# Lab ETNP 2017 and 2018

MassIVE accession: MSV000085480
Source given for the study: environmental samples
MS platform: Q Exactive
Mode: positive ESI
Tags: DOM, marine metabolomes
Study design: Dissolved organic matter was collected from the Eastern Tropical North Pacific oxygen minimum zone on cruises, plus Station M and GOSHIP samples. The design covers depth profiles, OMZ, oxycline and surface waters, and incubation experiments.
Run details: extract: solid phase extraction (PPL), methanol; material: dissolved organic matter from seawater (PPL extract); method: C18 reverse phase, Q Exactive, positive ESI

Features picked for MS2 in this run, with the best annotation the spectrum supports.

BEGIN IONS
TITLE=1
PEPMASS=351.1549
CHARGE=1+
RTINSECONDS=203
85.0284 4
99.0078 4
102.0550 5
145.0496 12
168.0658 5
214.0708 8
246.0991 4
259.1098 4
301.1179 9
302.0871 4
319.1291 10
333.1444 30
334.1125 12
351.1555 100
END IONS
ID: Composition C17H23N2O6+; not identified further.
Annotated peaks: 351.1555 = precursor; 333.1444 = C17H21N2O5+ (H2O lost); 319.1291 = C16H19N2O5+ (CH4O lost); 301.1179 = C16H17N2O4+ (CH6O2 lost); 246.0991 = C13H14N2O3+•; 214.0708 = C9H12NO5+; 168.0658 = C8H10NO3+; 145.0496 = C6H9O4+; 102.0550 = C4H8NO2+; 99.0078 = C4H3O3+; 85.0284 = C4H5O2+

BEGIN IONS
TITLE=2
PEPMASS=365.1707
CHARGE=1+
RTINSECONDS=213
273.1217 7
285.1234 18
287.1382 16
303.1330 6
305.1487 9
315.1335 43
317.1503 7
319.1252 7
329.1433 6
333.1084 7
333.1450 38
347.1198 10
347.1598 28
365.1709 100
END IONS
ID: Composition C18H25N2O6+; not identified further.
Annotated peaks: 365.1709 = precursor; 347.1598 = C18H23N2O5+ (H2O lost); 333.1450 = C17H21N2O5+ (CH4O lost); 317.1503 = C17H21N2O4+ (CH4O2 lost); 315.1335 = C17H19N2O4+ (CH6O2 lost); 285.1234 = C16H17N2O3+ (C2H8O3 lost); 273.1217 = C12H19NO6+•

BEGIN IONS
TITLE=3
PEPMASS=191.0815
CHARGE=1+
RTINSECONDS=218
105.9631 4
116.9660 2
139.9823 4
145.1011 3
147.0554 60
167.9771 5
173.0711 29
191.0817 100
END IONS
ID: Ion C10H11N2O2+, likely [M+H]+ of C10H10N2O2; structure open.
Annotated peaks: 191.0817 = precursor; 173.0711 = C10H9N2O+ (H2O lost); 147.0554 = C8H7N2O+ (C2H4O lost)
Possible structures for C10H10N2O2 [M+H]+ (probability): 0.10 3-(2-Hydroxyethyl)quinazolin-4(3H)-one, O=c1c2ccccc2ncn1CCO; 0.05 2-[(1S)-1-hydroxyethyl]-1H-quinazolin-4-one, CC(O)c1nc(O)c2ccccc2n1; 0.85 something else

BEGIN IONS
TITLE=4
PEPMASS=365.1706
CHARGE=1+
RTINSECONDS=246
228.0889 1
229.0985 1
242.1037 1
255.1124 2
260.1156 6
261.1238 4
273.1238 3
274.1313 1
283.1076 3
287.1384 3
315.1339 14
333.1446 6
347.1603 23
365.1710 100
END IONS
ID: Composition C18H25N2O6+; not identified further.
Annotated peaks: 365.1710 = precursor; 347.1603 = C18H23N2O5+ (H2O lost); 333.1446 = C17H21N2O5+ (CH4O lost); 315.1339 = C17H19N2O4+ (CH6O2 lost); 287.1384 = C16H19N2O3+ (C2H6O3 lost); 283.1076 = C16H15N2O3+ (C2H10O3 lost); 273.1238 = C15H17N2O3+ (C3H8O3 lost); 261.1238 = C14H17N2O3+; 260.1156 = C14H16N2O3+•; 255.1124 = C15H15N2O2+

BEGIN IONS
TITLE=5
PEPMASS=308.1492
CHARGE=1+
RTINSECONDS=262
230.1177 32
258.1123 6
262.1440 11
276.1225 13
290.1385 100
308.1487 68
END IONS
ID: Ion C16H22NO5+, likely [M+H]+ of C16H21NO5; structure open.
Annotated peaks: 308.1487 = precursor; 290.1385 = C16H20NO4+ (H2O lost); 276.1225 = C15H18NO4+ (CH4O lost); 262.1440 = C15H20NO3+ (CH2O2 lost); 258.1123 = C15H16NO3+ (CH6O2 lost); 230.1177 = C14H16NO2+ (C2H6O3 lost)

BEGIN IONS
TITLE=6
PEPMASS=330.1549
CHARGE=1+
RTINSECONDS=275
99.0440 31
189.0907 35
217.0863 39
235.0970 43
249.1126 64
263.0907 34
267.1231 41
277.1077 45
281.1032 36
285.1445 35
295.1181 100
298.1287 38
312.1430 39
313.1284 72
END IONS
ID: Composition C15H24NO7+; not identified further.
Annotated peaks: 313.1284 = C15H21O7+ (NH3 lost); 298.1287 = C14H20NO6+ (CH4O lost); 295.1181 = C15H19O6+ (H2O + NH3 lost); 277.1077 = C15H17O5+ (2 H2O + NH3 lost); 267.1231 = C14H19O5+ (CH5NO2 lost); 263.0907 = C14H15O5+ (CH9NO2 lost); 249.1126 = C14H17O4+ (CH7NO3 lost); 235.0970 = C13H15O4+ (C2H9NO3 lost); 217.0863 = C13H13O3+; 189.0907 = C12H13O2+; 99.0440 = C5H7O2+

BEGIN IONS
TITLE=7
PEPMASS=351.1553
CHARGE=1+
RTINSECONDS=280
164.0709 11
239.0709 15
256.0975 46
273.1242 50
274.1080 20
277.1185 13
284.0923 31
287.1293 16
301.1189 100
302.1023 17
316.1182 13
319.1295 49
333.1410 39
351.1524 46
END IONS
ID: Ion C17H23N2O6+, likely [M+H]+ of C17H22N2O6; structure open.
Annotated peaks: 351.1524 = precursor; 319.1295 = C16H19N2O5+ (CH4O lost); 316.1182 = C17H18NO5+ (H2O + NH3 lost); 302.1023 = C16H16NO5+ (CH7NO lost); 301.1189 = C16H17N2O4+ (CH6O2 lost); 284.0923 = C16H14NO4+ (CH9NO2 lost); 277.1185 = C14H17N2O4+ (C3H6O2 lost); 274.1080 = C15H16NO4+ (C2H7NO2 lost); 273.1242 = C15H17N2O3+ (C2H6O3 lost); 256.0975 = C15H14NO3+ (C2H9NO3 lost); 239.0709 = C15H11O3+; 164.0709 = C9H10NO2+

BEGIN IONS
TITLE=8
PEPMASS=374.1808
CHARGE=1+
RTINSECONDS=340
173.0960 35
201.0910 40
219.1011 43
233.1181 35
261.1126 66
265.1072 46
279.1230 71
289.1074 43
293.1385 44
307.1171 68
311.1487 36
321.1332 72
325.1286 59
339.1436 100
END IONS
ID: Ion C17H28NO8+, likely [M+NH4]+ of C17H24O8; structure open.
Annotated peaks: 339.1436 = C17H23O7+ (H2O + NH3 lost); 325.1286 = C16H21O7+ (CH7NO lost); 321.1332 = C17H21O6+ (2 H2O + NH3 lost); 311.1487 = C16H23O6+ (CH5NO2 lost); 307.1171 = C16H19O6+ (CH9NO2 lost); 293.1385 = C16H21O5+ (CH7NO3 lost); 289.1074 = C16H17O5+ (CH11NO3 lost); 279.1230 = C15H19O5+ (C2H9NO3 lost); 265.1072 = C14H17O5+; 261.1126 = C15H17O4+; 233.1181 = C14H17O3+; 201.0910 = C13H13O2+; 173.0960 = C12H13O+

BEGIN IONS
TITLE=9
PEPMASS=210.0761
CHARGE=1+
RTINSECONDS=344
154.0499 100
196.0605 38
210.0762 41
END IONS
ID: Composition C10H12NO4+; not identified further.
Annotated peaks: 210.0762 = precursor; 196.0605 = C9H10NO4+ (CH2 lost); 154.0499 = C7H8NO3+ (C3H4O lost)

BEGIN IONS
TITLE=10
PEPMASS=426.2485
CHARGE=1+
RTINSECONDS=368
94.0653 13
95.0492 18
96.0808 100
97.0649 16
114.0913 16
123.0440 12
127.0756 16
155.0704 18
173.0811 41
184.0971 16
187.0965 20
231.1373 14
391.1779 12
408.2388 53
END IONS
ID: Ion formula probably C22H36NO7+.
Annotated peaks: 408.2388 = C22H34NO6+ (H2O lost); 231.1373 = C15H19O2+; 187.0965 = C9H15O4+; 184.0971 = C9H14NO3+; 173.0811 = C8H13O4+; 155.0704 = C8H11O3+; 127.0756 = C7H11O2+; 123.0440 = C7H7O2+; 114.0913 = C6H12NO+; 97.0649 = C6H9O+; 96.0808 = C6H10N+; 95.0492 = C6H7O+; 94.0653 = C6H8N+

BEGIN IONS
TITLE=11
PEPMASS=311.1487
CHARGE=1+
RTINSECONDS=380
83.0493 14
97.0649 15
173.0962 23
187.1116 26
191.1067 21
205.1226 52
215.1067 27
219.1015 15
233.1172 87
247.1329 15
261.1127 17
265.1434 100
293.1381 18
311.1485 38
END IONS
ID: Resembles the [M+H]+ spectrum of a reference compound (COC(=O)C1=CC(O)C23OOC1CC2(C)CCC3C(C)C, m/z 297.1697); the precursor differs by +O -H2. Ion C16H23O6+, neutral C16H22O6. The link is tentative.
Annotated peaks: 311.1485 = precursor; 293.1381 = C16H21O5+ (H2O lost); 265.1434 = C15H21O4+ (CH2O2 lost); 261.1127 = C15H17O4+ (CH6O2 lost); 247.1329 = C15H19O3+ (CH2O2 + H2O lost); 233.1172 = C14H17O3+ (C2H6O3 lost); 219.1015 = C13H15O3+ (C3H8O3 lost); 215.1067 = C14H15O2+ (C2H8O4 lost); 205.1226 = C13H17O2+; 191.1067 = C12H15O2+; 187.1116 = C13H15O+; 173.0962 = C12H13O+; 97.0649 = C6H9O+; 83.0493 = C5H7O+

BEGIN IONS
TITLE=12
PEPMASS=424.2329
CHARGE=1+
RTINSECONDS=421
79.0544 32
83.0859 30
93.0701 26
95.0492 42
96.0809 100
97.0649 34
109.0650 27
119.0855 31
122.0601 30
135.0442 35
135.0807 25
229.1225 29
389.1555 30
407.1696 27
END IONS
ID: Composition C22H34NO7+; not identified further.
Annotated peaks: 229.1225 = C15H17O2+; 135.0807 = C9H11O+; 135.0442 = C8H7O2+; 122.0601 = C7H8NO+; 119.0855 = C9H11+; 109.0650 = C7H9O+; 97.0649 = C6H9O+; 96.0809 = C6H10N+; 95.0492 = C6H7O+; 93.0701 = C7H9+; 83.0859 = C6H11+; 79.0544 = C6H7+

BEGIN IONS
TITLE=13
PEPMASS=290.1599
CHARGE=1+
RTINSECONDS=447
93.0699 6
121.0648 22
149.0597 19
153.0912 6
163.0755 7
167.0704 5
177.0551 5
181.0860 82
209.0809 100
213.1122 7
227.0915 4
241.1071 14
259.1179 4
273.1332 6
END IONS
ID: Ion C13H24NO6+, likely [M+NH4]+ of C13H20O6; structure open.
Annotated peaks: 273.1332 = C13H21O6+ (NH3 lost); 259.1179 = C12H19O6+ (CH5N lost); 241.1071 = C12H17O5+ (CH7NO lost); 227.0915 = C11H15O5+ (C2H9NO lost); 213.1122 = C11H17O4+ (C2H7NO2 lost); 209.0809 = C11H13O4+ (C2H11NO2 lost); 181.0860 = C10H13O3+; 177.0551 = C10H9O3+; 163.0755 = C10H11O2+; 153.0912 = C9H13O2+; 149.0597 = C9H9O2+; 121.0648 = C8H9O+; 93.0699 = C7H9+
Possible structures for C13H20O6 [M+NH4]+ (probability): 0.11 trimethyl hept-4-ene-1,1,7-tricarboxylate, COC(=O)CCC=CCCC(C(=O)OC)C(=O)OC; 0.03 C=C(C(=O)OC)C(CCCCC(=O)OC)C(=O)OC (in silico); 0.86 something else

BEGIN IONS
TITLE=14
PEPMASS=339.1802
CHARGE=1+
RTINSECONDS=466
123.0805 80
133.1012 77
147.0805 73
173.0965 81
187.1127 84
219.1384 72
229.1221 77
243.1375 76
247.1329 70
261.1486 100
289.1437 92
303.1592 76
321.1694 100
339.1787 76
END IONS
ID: Ion C18H27O6+, likely [M+H]+ of C18H26O6; structure open.
Annotated peaks: 339.1787 = precursor; 321.1694 = C18H25O5+ (H2O lost); 303.1592 = C18H23O4+ (2 H2O lost); 289.1437 = C17H21O4+ (CH6O2 lost); 261.1486 = C16H21O3+ (C2H6O3 lost); 247.1329 = C15H19O3+ (C3H8O3 lost); 243.1375 = C16H19O2+ (C2H8O4 lost); 229.1221 = C15H17O2+; 219.1384 = C14H19O2+; 187.1127 = C13H15O+; 173.0965 = C12H13O+; 147.0805 = C10H11O+; 133.1012 = C10H13+; 123.0805 = C8H11O+

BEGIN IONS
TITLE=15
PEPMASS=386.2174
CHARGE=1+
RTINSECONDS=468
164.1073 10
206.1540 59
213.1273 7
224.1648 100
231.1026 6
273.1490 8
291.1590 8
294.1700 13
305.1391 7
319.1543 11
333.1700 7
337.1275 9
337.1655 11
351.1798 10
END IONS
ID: Composition C19H32NO7+; not identified further.
Annotated peaks: 351.1798 = C19H27O6+ (H2O + NH3 lost); 337.1655 = C18H25O6+ (CH7NO lost); 333.1700 = C19H25O5+ (2 H2O + NH3 lost); 319.1543 = C18H23O5+ (CH9NO2 lost); 305.1391 = C17H21O5+ (C2H11NO2 lost); 294.1700 = C16H24NO4+ (C3H8O3 lost); 291.1590 = C17H23O4+ (C2H9NO3 lost); 273.1490 = C17H21O3+; 224.1648 = C13H22NO2+; 206.1540 = C13H20NO+; 164.1073 = C10H14NO+

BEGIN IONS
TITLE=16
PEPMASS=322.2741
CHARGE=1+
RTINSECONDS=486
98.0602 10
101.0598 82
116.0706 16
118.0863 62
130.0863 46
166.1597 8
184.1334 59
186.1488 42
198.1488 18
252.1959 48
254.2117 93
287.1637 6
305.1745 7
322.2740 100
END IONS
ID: Composition C20H36NO2+; not identified further.
Annotated peaks: 322.2740 = precursor; 254.2117 = C15H28NO2+ (C5H8 lost); 252.1959 = C15H26NO2+ (C5H10 lost); 198.1488 = C11H20NO2+; 186.1488 = C10H20NO2+; 184.1334 = C10H18NO2+; 166.1597 = C11H20N+; 130.0863 = C6H12NO2+; 118.0863 = C5H12NO2+; 116.0706 = C5H10NO2+; 101.0598 = C5H9O2+; 98.0602 = C5H8NO+

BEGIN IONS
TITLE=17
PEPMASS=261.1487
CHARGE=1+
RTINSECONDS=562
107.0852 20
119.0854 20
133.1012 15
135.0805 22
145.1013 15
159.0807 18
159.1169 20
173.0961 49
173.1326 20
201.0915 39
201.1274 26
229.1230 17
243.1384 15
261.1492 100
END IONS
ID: Composition C16H21O3+; not identified further.
Annotated peaks: 261.1492 = precursor; 243.1384 = C16H19O2+ (H2O lost); 229.1230 = C15H17O2+ (CH4O lost); 201.1274 = C14H17O+ (C2H4O2 lost); 201.0915 = C13H13O2+ (C3H8O lost); 173.1326 = C13H17+ (C3H4O3 lost); 173.0961 = C12H13O+ (C4H8O2 lost); 159.1169 = C12H15+; 159.0807 = C11H11O+; 145.1013 = C11H13+; 135.0805 = C9H11O+; 133.1012 = C10H13+; 119.0854 = C9H11+; 107.0852 = C8H11+

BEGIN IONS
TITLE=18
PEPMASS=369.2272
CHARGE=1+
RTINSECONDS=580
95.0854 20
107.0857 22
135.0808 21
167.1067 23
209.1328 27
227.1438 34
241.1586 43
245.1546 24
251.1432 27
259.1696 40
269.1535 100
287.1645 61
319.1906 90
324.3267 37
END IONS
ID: Ion C20H33O6+, likely [M+H]+ of C20H32O6; structure open.
Annotated peaks: 319.1906 = C19H27O4+ (CH6O2 lost); 287.1645 = C18H23O3+ (C2H10O3 lost); 269.1535 = C18H21O2+; 259.1696 = C17H23O2+; 251.1432 = C18H19O+; 241.1586 = C17H21O+; 167.1067 = C10H15O2+; 135.0808 = C9H11O+; 107.0857 = C8H11+; 95.0854 = C7H11+

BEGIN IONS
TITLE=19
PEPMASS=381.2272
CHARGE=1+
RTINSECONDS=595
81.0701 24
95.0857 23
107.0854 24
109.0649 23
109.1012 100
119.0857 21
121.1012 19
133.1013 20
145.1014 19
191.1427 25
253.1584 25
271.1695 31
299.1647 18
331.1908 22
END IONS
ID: Composition C21H33O6+; not identified further.
Annotated peaks: 331.1908 = C20H27O4+ (CH6O2 lost); 299.1647 = C19H23O3+ (C2H10O3 lost); 271.1695 = C18H23O2+; 253.1584 = C18H21O+; 191.1427 = C13H19O+; 145.1014 = C11H13+; 133.1013 = C10H13+; 121.1012 = C9H13+; 119.0857 = C9H11+; 109.1012 = C8H13+; 109.0649 = C7H9O+; 107.0854 = C8H11+; 95.0857 = C7H11+; 81.0701 = C6H9+

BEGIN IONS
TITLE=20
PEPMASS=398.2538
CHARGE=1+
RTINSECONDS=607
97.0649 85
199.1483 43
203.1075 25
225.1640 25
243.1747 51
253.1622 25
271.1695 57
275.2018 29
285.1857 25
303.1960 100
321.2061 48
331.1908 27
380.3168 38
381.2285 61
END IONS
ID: Ion C21H36NO6+, likely [M+NH4]+ of C21H32O6; structure open.
Annotated peaks: 381.2285 = C21H33O6+ (NH3 lost); 331.1908 = C20H27O4+ (CH9NO2 lost); 321.2061 = C19H29O4+ (C2H7NO2 lost); 303.1960 = C19H27O3+ (C2H9NO3 lost); 285.1857 = C19H25O2+; 271.1695 = C18H23O2+; 203.1075 = C13H15O2+; 199.1483 = C15H19+; 97.0649 = C6H9O+

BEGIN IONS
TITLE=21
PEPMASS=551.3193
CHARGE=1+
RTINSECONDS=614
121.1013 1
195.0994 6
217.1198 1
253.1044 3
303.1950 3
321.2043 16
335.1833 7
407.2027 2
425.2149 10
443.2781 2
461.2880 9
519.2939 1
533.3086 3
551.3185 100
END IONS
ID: Ion C28H48NaO9+, likely [M+Na]+ of C28H48O9; structure open.
Annotated peaks: 551.3185 = precursor; 533.3086 = C28H46NaO8+ (H2O lost); 519.2939 = C27H44NaO8+ (CH4O lost); 461.2880 = C25H42NaO6+ (C3H6O3 lost); 443.2781 = C25H40NaO5+; 425.2149 = C20H34NaO8+; 335.1833 = C17H28NaO5+; 321.2043 = C17H30NaO4+; 303.1950 = C19H27O3+; 253.1044 = C11H18NaO5+; 217.1198 = C12H18NaO2+; 195.0994 = C9H16NaO3+; 121.1013 = C9H13+

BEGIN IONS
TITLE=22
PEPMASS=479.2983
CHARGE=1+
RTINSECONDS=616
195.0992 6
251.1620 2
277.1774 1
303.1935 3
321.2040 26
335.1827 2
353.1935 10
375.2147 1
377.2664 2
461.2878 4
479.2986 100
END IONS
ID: Ion C25H44NaO7+, likely [M+Na]+ of C25H44O7; structure open.
Annotated peaks: 479.2986 = precursor; 461.2878 = C25H42NaO6+ (H2O lost); 377.2664 = C21H38NaO4+; 375.2147 = C20H32NaO5+; 353.1935 = C17H30NaO6+; 335.1827 = C17H28NaO5+; 321.2040 = C17H30NaO4+; 303.1935 = C17H28NaO3+; 277.1774 = C15H26NaO3+; 251.1620 = C13H24NaO3+; 195.0992 = C9H16NaO3+

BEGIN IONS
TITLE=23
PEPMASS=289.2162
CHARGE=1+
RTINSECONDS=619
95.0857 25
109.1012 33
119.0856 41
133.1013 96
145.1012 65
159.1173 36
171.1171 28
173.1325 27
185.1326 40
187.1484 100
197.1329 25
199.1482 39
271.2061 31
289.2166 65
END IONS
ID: Composition C19H29O2+; not identified further.
Annotated peaks: 289.2166 = precursor; 271.2061 = C19H27O+ (H2O lost); 199.1482 = C15H19+ (C4H10O2 lost); 187.1484 = C14H19+; 185.1326 = C14H17+; 173.1325 = C13H17+; 171.1171 = C13H15+; 159.1173 = C12H15+; 145.1012 = C11H13+; 133.1013 = C10H13+; 119.0856 = C9H11+; 109.1012 = C8H13+; 95.0857 = C7H11+

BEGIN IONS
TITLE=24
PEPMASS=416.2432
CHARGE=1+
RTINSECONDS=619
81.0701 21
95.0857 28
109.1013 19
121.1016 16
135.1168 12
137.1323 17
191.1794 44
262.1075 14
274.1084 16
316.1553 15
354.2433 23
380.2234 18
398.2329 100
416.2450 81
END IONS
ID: Composition C24H34NO5+; not identified further.
Annotated peaks: 416.2450 = precursor; 398.2329 = C24H32NO4+ (H2O lost); 380.2234 = C24H30NO3+ (2 H2O lost); 354.2433 = C23H32NO2+ (CH2O3 lost); 316.1553 = C18H22NO4+; 274.1084 = C15H16NO4+; 262.1075 = C14H16NO4+; 191.1794 = C14H23+; 137.1323 = C10H17+; 135.1168 = C10H15+; 121.1016 = C9H13+; 109.1013 = C8H13+; 95.0857 = C7H11+; 81.0701 = C6H9+

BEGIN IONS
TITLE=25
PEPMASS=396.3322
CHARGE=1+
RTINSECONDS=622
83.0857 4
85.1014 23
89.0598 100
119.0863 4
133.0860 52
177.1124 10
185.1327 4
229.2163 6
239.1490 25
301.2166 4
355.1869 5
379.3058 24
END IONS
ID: Ion C20H46NO6+, likely [M+NH4]+ of C20H42O6; structure open. Class: Organooxygen compounds.
Annotated peaks: 379.3058 = C20H43O6+ (NH3 lost); 239.1490 = C10H23O6+; 185.1327 = C14H17+; 177.1124 = C8H17O4+; 133.0860 = C6H13O3+; 119.0863 = C9H11+; 89.0598 = C4H9O2+; 85.1014 = C6H13+; 83.0857 = C6H11+
Possible structures for C20H42O6 [M+NH4]+ (probability): 0.52 2-[2-[2-[2-(2-decoxyethoxy)ethoxy]ethoxy]ethoxy]ethanol, CCCCCCCCCCOCCOCCOCCOCCOCCO; 0.06 CCCCC(C)CCCCOCCOCCOCCOCCOCCO; 0.05 CCCCCCC(C)CCOCCOCCOCCOCCOCCO; 0.04 CC(C)CCCCCCCOCCOCCOCCOCCOCCO; 0.04 CCCCCC(C)CCCOCCOCCOCCOCCOCCO; 0.29 something else

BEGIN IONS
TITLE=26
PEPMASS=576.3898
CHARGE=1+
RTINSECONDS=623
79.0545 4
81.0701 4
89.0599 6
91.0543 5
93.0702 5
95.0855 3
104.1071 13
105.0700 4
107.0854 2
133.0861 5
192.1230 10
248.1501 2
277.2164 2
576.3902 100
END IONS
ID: Composition C33H54NO7+; not identified further.
Annotated peaks: 576.3902 = precursor; 277.2164 = C18H29O2+; 248.1501 = C11H22NO5+; 192.1230 = C8H18NO4+; 107.0854 = C8H11+; 105.0700 = C8H9+; 104.1071 = C5H14NO+; 95.0855 = C7H11+; 93.0702 = C7H9+; 91.0543 = C7H7+; 81.0701 = C6H9+; 79.0545 = C6H7+

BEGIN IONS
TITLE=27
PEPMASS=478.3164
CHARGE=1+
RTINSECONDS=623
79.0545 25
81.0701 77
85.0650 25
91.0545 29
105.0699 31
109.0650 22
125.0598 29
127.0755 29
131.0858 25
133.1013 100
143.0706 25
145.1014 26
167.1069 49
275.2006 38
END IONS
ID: Composition C27H44NO6+; not identified further.
Annotated peaks: 275.2006 = C18H27O2+; 167.1069 = C10H15O2+; 145.1014 = C11H13+; 143.0706 = C7H11O3+; 133.1013 = C10H13+; 131.0858 = C10H11+; 127.0755 = C7H11O2+; 125.0598 = C7H9O2+; 109.0650 = C7H9O+; 105.0699 = C8H9+; 91.0545 = C7H7+; 85.0650 = C5H9O+; 81.0701 = C6H9+; 79.0545 = C6H7+

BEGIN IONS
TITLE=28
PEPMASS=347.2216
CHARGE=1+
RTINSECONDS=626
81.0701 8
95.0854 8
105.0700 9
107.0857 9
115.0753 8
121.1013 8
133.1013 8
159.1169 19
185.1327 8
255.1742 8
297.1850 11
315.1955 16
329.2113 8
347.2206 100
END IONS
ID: Composition C21H31O4+; not identified further.
Annotated peaks: 347.2206 = precursor; 329.2113 = C21H29O3+ (H2O lost); 315.1955 = C20H27O3+ (CH4O lost); 297.1850 = C20H25O2+ (CH6O2 lost); 255.1742 = C18H23O+ (C3H8O3 lost); 185.1327 = C14H17+; 159.1169 = C12H15+; 133.1013 = C10H13+; 121.1013 = C9H13+; 115.0753 = C6H11O2+; 107.0857 = C8H11+; 105.0700 = C8H9+; 95.0854 = C7H11+; 81.0701 = C6H9+

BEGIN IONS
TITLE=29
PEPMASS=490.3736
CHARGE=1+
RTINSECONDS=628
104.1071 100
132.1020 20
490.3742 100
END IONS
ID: Composition C26H52NO7+; not identified further.
Annotated peaks: 490.3742 = precursor; 132.1020 = C6H14NO2+; 104.1071 = C5H14NO+

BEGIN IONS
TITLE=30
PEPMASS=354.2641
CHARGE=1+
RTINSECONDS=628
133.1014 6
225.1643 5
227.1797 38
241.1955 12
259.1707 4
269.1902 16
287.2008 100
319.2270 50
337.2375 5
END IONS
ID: Ion C20H36NO4+, likely [M+NH4]+ of C20H32O4; structure open.
Annotated peaks: 337.2375 = C20H33O4+ (NH3 lost); 319.2270 = C20H31O3+ (H2O + NH3 lost); 287.2008 = C19H27O2+ (CH9NO2 lost); 269.1902 = C19H25O+ (CH11NO3 lost); 241.1955 = C18H25+; 227.1797 = C17H23+; 225.1643 = C17H21+; 133.1014 = C10H13+
